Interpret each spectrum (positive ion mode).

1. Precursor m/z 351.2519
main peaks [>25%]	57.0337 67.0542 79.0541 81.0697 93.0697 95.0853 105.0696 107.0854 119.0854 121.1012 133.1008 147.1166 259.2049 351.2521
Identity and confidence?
The ion is C21H35O4+. Retention time: 395 s.
Peaks:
- 351.2521 precursor
- 259.2049 C18H27O+ loss of C3H8O3
- 147.1166 C11H15+
- 133.1008 C10H13+
- 121.1012 C9H13+
- 119.0854 C9H11+
- 107.0854 C8H11+
- 105.0696 C8H9+
- 95.0853 C7H11+
- 93.0697 C7H9+
- 81.0697 C6H9+
- 79.0541 C6H7+
- 67.0542 C5H7+
- 57.0337 C3H5O+

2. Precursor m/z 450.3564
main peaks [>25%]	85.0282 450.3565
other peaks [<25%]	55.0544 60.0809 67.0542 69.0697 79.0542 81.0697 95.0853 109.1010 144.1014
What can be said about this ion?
Level 3: CAR 20:3 | C27H47NO4 | [M+H]+. Retention time: 397 s.
Peaks:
- 450.3565 precursor
- 144.1014 C7H14NO2+
- 109.1010 C8H13+
- 95.0853 C7H11+
- 85.0282 C4H5O2+
- 81.0697 C6H9+
- 79.0542 C6H7+
- 69.0697 C5H9+
- 67.0542 C5H7+
- 60.0809 C3H10N+
- 55.0544 C4H7+

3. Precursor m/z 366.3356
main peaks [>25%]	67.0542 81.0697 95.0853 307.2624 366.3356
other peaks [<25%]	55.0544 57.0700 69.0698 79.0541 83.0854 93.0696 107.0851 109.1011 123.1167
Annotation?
The ion is C23H44NO2+. Retention time: 397 s.
Peaks:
- 366.3356 precursor
- 307.2624 C20H35O2+ loss of C3H9N
- 123.1167 C9H15+
- 109.1011 C8H13+
- 107.0851 C8H11+
- 95.0853 C7H11+
- 93.0696 C7H9+
- 83.0854 C6H11+
- 81.0697 C6H9+
- 79.0541 C6H7+
- 69.0698 C5H9+
- 67.0542 C5H7+
- 57.0700 C4H9+
- 55.0544 C4H7+

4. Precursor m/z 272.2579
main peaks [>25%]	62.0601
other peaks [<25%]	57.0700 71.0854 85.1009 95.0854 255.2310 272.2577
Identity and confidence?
C16H33NO2, seen as [M+H]+. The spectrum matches Myristoyl Ethanolamide, C(=O)(CCCCCCCCCCCCC)NCCO (MSI level 2). Chain, branch and double-bond positions are not determined. Retention time: 436 s.
Peaks:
- 272.2577 precursor
- 95.0854 C7H11+
- 85.1009 C6H13+
- 71.0854 C5H11+
- 62.0601 C2H8NO+
- 57.0700 C4H9+

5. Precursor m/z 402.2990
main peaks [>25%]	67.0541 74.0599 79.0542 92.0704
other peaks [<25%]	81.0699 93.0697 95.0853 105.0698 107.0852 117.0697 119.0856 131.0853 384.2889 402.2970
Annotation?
The ion is C25H40NO3+. Retention time: 442 s.
Peaks:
- 402.2970 precursor
- 384.2889 C25H38NO2+ loss of H2O
- 131.0853 C10H11+
- 119.0856 C9H11+
- 117.0697 C9H9+
- 107.0852 C8H11+
- 105.0698 C8H9+
- 95.0853 C7H11+
- 93.0697 C7H9+
- 92.0704 C3H10NO2+
- 81.0699 C6H9+
- 79.0542 C6H7+
- 74.0599 C3H8NO+
- 67.0541 C5H7+

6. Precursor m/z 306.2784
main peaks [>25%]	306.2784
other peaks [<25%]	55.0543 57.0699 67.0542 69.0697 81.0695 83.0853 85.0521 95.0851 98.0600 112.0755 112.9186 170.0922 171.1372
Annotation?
The ion is C20H36NO+. Retention time: 464 s.
Peaks:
- 306.2784 precursor
- 112.0755 C6H10NO+
- 98.0600 C5H8NO+
- 95.0851 C7H11+
- 83.0853 C6H11+
- 81.0695 C6H9+
- 69.0697 C5H9+
- 67.0542 C5H7+
- 57.0699 C4H9+
- 55.0543 C4H7+

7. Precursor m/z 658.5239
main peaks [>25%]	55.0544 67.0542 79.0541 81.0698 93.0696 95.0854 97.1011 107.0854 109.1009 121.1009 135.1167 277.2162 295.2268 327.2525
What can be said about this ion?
C37H72NO8+; most likely C37H68O8 as [M+NH4]+. No structure assigned. Retention time: 468 s.
Peaks:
- 327.2525 C19H35O4+
- 295.2268 C18H31O3+
- 277.2162 C18H29O2+
- 135.1167 C10H15+
- 121.1009 C9H13+
- 109.1009 C8H13+
- 107.0854 C8H11+
- 97.1011 C7H13+
- 95.0854 C7H11+
- 93.0696 C7H9+
- 81.0698 C6H9+
- 79.0541 C6H7+
- 67.0542 C5H7+
- 55.0544 C4H7+

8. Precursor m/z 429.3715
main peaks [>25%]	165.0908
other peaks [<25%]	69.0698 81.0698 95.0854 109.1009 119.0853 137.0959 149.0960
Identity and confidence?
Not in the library, but it fragments like alpha-TOCHOPHERYL ACETATE (CC(=O)Oc1c(C)c(C)c2c(c1C)CCC(C)(CCCC(C)CCCC(C)CCCC(C)C)O2) offset by -44.0262 = -C2H4O. (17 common, 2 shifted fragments) Ion C29H49O2+, neutral C29H48O2. Treat the relationship as a lead only. Retention time: 473 s.
Peaks:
- 165.0908 C10H13O2+
- 149.0960 C10H13O+
- 137.0959 C9H13O+
- 119.0853 C9H11+
- 109.1009 C8H13+
- 95.0854 C7H11+
- 81.0698 C6H9+
- 69.0698 C5H9+

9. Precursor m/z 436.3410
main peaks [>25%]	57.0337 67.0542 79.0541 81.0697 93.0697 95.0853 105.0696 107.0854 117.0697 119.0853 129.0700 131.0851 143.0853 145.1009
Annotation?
The ion is C26H46NO4+. Retention time: 476 s.
Peaks:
- 145.1009 C11H13+
- 143.0853 C11H11+
- 131.0851 C10H11+
- 129.0700 C10H9+
- 119.0853 C9H11+
- 117.0697 C9H9+
- 107.0854 C8H11+
- 105.0696 C8H9+
- 95.0853 C7H11+
- 93.0697 C7H9+
- 81.0697 C6H9+
- 79.0541 C6H7+
- 67.0542 C5H7+
- 57.0337 C3H5O+

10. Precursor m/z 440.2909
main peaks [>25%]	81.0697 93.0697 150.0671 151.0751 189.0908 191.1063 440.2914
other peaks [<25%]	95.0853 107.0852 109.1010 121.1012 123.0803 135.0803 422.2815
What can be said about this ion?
Ion C24H43NO4P+; neutral C24H42NO4P, RDBE 5; structure open. Retention time: 479 s.
Peaks:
- 440.2914 precursor
- 422.2815 C24H41NO3P+ loss of H2O
- 135.0803 C9H11O+
- 123.0803 C8H11O+
- 121.1012 C9H13+
- 109.1010 C8H13+
- 107.0852 C8H11+
- 95.0853 C7H11+
- 93.0697 C7H9+
- 81.0697 C6H9+

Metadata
Source: Mus musculus
Mass spectrometer: Q Exactive
Study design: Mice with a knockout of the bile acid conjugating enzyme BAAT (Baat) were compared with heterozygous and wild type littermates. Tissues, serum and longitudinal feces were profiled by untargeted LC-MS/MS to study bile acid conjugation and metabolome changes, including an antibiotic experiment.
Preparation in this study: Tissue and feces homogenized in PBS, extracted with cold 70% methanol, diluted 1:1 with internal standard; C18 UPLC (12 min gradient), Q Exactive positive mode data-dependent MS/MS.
Material: feces
Genotype: wild type
Extract: 70% methanol
Title: BAAT knockout mouse metabolome
MassIVE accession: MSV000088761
